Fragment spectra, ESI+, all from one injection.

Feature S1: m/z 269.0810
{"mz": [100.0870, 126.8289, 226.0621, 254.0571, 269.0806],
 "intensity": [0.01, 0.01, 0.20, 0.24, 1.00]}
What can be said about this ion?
Likely formula C16H12O4 ([M+H]+, ion C16H13O4+). (p = 0.91). Retention 672 s.
Candidates for C16H12O4 [M+H]+, with the chance of each: Tectochrysin, COc1cc(O)c2c(=O)cc(-c3ccccc3)oc2c1, p=11%; Trigraecum, COc1cc2c(=O)cc(-c3ccccc3)oc2cc1O, p=4%; none of these, p=85%

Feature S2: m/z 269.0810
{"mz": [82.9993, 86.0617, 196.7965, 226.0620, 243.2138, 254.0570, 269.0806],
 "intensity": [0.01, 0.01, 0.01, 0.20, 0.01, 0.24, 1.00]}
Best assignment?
Composition C16H13O4+; not identified further. (p = 0.98). Retention 708 s.

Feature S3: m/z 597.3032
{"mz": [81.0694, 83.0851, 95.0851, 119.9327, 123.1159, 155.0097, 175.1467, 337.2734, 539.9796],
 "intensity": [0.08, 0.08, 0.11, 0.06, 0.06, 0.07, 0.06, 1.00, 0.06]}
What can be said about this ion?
Main product ions: 337.2734 C21H37O3+, 95.0851 C7H11+, 83.0851 C6H11+, 81.0694 C6H9+. [M+H]+ of LPI 18:2, C27H49O12P. (p = 0.90). Retention 706 s.

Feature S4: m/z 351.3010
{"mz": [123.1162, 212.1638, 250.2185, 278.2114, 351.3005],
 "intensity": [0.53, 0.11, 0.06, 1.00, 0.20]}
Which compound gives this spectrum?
Peaks explained: 278.2114 C17H28NO2+, 123.1162 C9H15+. Likely formula C21H38N2O2 ([M+H]+, ion C21H39N2O2+). (p = 0.94). Retention 731 s.
Candidates for C21H38N2O2 [M+H]+, with the chance of each: CCCCCCCCC1CC(=O)N(C2CC(C)(C)NC(C)(C)C2)C1=O, p=23%; CCC1C(=O)N(C2CC(C)(C)NC(C)(C)C2)C(=O)C1C(C)(CC)CC, p=5%; CCC(C)(C)CC1C(=O)N(C2CC(C)(C)NC(C)(C)C2)C(=O)C1(C)C, p=4%; none of these, p=68%

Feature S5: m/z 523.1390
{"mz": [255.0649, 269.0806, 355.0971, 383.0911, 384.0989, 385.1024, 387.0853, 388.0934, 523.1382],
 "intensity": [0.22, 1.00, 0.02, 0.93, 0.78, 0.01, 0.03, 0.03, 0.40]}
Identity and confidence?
Fragments: 383.0911 C24H15O5+, 269.0806 C16H13O4+, 255.0649 C15H11O4+. Tentative composition C31H23O8+. (p = 0.62). Retention 766 s.

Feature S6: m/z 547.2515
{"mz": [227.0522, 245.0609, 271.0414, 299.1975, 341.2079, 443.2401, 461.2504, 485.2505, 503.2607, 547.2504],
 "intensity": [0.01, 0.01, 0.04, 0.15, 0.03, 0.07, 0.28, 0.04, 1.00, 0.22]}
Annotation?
Assigned ions: 503.2607 C26H40NaO8+, 485.2505 C26H38NaO7+, 443.2401 C26H35O6+, 341.2079 C20H30NaO3+, 299.1975 C18H28NaO2+, 271.0414 C9H12NaO8+. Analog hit: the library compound | C=C1CCC2C(C)(COC3OC(COC(=O)CC(=O)O)C(O)C(O)C3O)CCCC2(C)C1CCC1=CCOC1=O | [M+Na]+ | delta -42.0106 | -C2H2O. That gives C27H40O10 ([M+Na]+). Treat the relationship as a lead only. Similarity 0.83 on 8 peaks. Retention 722 s.

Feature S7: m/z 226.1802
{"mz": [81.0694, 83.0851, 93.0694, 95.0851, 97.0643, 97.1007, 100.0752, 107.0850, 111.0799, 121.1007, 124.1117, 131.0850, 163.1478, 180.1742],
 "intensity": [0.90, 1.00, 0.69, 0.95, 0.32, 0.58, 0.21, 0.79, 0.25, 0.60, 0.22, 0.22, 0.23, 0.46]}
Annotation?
Main product ions: 107.0850 C8H11+, 95.0851 C7H11+, 83.0851 C6H11+, 81.0694 C6H9+. Level 3: related to the [M+H-H2O]+ ion of Brassylic acid, O=C(O)CCCCCCCCCCCC(=O)O, with +HN -O (-0.9840 Da). That gives C13H24NO2+. Most simply O replaced by NH (such as acid to amide), position undetermined. The formula is firmer than the structure. Retention 714 s.

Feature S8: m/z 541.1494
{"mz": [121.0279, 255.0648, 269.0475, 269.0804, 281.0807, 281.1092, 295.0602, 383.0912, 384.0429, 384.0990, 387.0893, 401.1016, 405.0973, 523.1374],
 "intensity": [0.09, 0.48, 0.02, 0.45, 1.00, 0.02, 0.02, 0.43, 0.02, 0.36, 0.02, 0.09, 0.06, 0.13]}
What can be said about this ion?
Best formula C23H26ClFN4O8 as [M+H]+; not identified further. Retention 707 s.

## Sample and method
Species: Sorghum bicolor
Instrument: Orbitrap Fusion
Material: root
Strain: accession PI56
Method: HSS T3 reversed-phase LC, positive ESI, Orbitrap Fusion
Title: Sorghum Root Metabolomics
Tags: Sorghum, root, plant
Repository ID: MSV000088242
